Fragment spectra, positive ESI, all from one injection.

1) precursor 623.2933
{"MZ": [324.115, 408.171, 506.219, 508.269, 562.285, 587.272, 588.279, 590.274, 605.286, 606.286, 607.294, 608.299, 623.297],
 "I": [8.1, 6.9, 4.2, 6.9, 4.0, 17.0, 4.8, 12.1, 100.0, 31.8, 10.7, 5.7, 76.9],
 "ann": ["", "", "", "", "", "C35H37F2N2O4+ loss of 2 H2O", "C35H39FNO6+ loss of H2FN", "", "C35H39F2N2O5+ loss of H2O", "", "", "", "precursor"]}
Call: C35H41F2N2O6+ fits the precursor and fragments; [M+H]+ of C35H40F2N2O6. Structure not assigned. Observed at 228 s.

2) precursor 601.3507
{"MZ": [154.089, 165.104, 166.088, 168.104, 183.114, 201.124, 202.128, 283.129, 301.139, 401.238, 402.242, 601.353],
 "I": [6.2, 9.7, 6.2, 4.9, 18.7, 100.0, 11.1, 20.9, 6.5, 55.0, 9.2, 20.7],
 "ann": ["", "C9H13N2O+", "C9H12NO2+", "C9H14NO2+", "C9H15N2O2+", "C9H17N2O3+", "", "", "", "", "", "precursor"]}
Call: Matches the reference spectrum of deferrioxamine E. Formula C27H48N6O9, ion [M+H]+, structure O=C1CCC(=O)N(O)CCCCCNC(=O)CCC(=O)N(O)CCCCCNC(=O)CCC(=O)N(O)CCCCCN1. A positional isomer or stereoisomer could give the same spectrum. Observed at 348 s.

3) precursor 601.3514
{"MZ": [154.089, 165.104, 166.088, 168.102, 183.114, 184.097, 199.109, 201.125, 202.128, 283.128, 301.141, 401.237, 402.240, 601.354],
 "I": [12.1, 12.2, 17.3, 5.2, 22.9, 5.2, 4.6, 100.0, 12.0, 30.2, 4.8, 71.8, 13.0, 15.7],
 "ann": ["", "C9H13N2O+", "C9H12NO2+", "C9H14NO2+", "C9H15N2O2+", "", "", "C9H17N2O3+", "", "", "", "", "", "precursor"]}
Call: Level 2: deferrioxamine E | C27H48N6O9 | [M+H]+ | O=C1CCC(=O)N(O)CCCCCNC(=O)CCC(=O)N(O)CCCCCNC(=O)CCC(=O)N(O)CCCCCN1 Isomers are not excluded. Observed at 350 s.

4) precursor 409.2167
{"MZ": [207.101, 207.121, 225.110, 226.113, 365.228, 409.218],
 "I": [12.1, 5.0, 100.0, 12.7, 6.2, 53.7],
 "ann": ["", "C9H19O5+", "", "", "C19H34NaO5+ loss of CO2", "precursor"]}
Call: Likely formula C20H34O7 ([M+Na]+, ion C20H34NaO7+). (p = 0.99). Observed at 538 s.
Candidates for C20H34O7 [M+Na]+, with the chance of each: CC(O)CC1CCC(C(C)C(=O)OC(C)CC2CCC(C(C)C(=O)O)O2)O1: 21%; other: 79%

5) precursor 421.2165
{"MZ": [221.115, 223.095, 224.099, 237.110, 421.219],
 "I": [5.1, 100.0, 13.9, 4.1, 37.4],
 "ann": ["C11H18NaO3+", "", "", "C11H18NaO4+ loss of C10H16O3", "precursor"]}
Call: 2-[5-[2-[2-[5-(2-oxopropyl)oxolan-2-yl]propanoyloxy]butyl]oxolan-2-yl]propanoic acid, C21H34O7, [M+Na]+, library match (level 2). SMILES CCC(CC1CCC(C(C)C(=O)O)O1)OC(=O)C(C)C1CCC(CC(C)=O)O1. Observed at 551 s.

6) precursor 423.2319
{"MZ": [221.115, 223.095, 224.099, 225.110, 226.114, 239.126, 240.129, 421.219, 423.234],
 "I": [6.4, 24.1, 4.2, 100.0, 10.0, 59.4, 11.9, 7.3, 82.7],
 "ann": ["C11H18NaO3+", "", "", "", "", "", "", "", "precursor"]}
Call: C21H36O7, [M+Na]+: Bonactin or an isomer (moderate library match). CCC(O)CC1CCC(C(C)C(=O)OC(C)CC2CCC(C(C)C(=O)O)O2)O1. Observed at 557 s.

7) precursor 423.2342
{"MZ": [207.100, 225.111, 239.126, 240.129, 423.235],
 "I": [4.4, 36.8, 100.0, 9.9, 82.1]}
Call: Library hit: Bonactin; C21H36O7; [M+Na]+; CCC(O)CC1CCC(C(C)C(=O)OC(C)CC2CCC(C(C)C(=O)O)O2)O1. A positional isomer or stereoisomer could give the same spectrum. (Organic acids and derivatives / Carboxylic acids and derivatives). Observed at 566 s.

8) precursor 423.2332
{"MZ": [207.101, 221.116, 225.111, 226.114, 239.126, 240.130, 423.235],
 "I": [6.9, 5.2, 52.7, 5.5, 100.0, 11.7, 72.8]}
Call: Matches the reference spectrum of Bonactin. Formula C21H36O7, ion [M+Na]+, structure C1(C(C)C(=O)O)CCC(CC(C)OC(=O)C(C)C2CCC(CC(O)CC)O2)O1. Belongs to Organic acids and derivatives / Carboxylic acids and derivatives. Observed at 571 s.

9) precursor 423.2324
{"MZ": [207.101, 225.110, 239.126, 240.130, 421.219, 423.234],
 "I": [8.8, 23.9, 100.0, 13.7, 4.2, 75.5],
 "ann": ["", "C10H18NaO4+ loss of C11H18O3", "", "", "", "precursor"]}
Call: Putatively Bonactin (C21H36O7, [M+Na]+): CCC(O)CC1CCC(C(C)C(=O)OC(C)CC2CCC(C(C)C(=O)O)O2)O1 Stereochemistry is not determined. (Organic acids and derivatives > Carboxylic acids and derivatives). Observed at 576 s.

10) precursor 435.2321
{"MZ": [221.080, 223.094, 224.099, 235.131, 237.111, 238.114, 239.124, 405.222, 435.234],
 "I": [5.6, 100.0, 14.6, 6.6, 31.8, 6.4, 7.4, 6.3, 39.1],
 "ann": ["", "C10H16NaO4+", "", "C12H20NaO3+", "", "", "C11H20NaO4+ loss of C11H16O3", "C21H34NaO6+ loss of CH2O", "precursor"]}
Call: Likely formula C22H36O7 ([M+Na]+, ion C22H36NaO7+). Likely class: Carboxylic acids and derivatives. (p = 0.96). Observed at 576 s.
Candidates for C22H36O7 [M+Na]+, with the chance of each: CCC(CC1CCC(C(C)C(=O)OC)O1)OC(=O)C(C)C1CCC(CC(C)=O)O1 (in silico): 17%; other: 83%

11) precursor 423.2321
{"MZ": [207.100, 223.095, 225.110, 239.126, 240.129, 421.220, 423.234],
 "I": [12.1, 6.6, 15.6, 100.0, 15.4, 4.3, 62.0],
 "ann": ["", "", "C10H18NaO4+ loss of C11H18O3", "C11H20NaO4+ loss of C10H16O3", "", "", "precursor"]}
Call: Bonactin, C21H36O7, [M+Na]+, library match (level 2). SMILES CCC(O)CC1CCC(C(C)C(=O)OC(C)CC2CCC(C(C)C(=O)O)O2)O1. Observed at 581 s.

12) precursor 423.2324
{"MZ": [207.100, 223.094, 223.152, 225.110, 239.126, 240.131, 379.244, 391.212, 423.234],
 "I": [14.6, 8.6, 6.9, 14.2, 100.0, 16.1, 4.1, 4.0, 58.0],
 "ann": ["", "", "", "", "", "", "C20H36NaO5+ loss of CO2", "", "precursor"]}
Call: Level 2: Bonactin | C21H36O7 | [M+Na]+ | CCC(O)CC1CCC(C(C)C(=O)OC(C)CC2CCC(C(C)C(=O)O)O2)O1 Isomers are not excluded. Compound class: Organic acids and derivatives > Carboxylic acids and derivatives. Observed at 587 s.

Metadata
Organism: Streptomyces
MS platform: Bruker maXis ESI Quadrupole TOF
Preparation in this study: Strains grown on YPM agar up to 14 days; agar cores extracted with MeOH, SPE (Evolute ABN), C18 UPLC with water/MeOH 0.1% formic acid gradient, Bruker maXis Q-TOF positive ESI, m/z 150-1550.
Medium: YPM agar
Extract: methanol, solid phase extraction
Material: agar culture extract
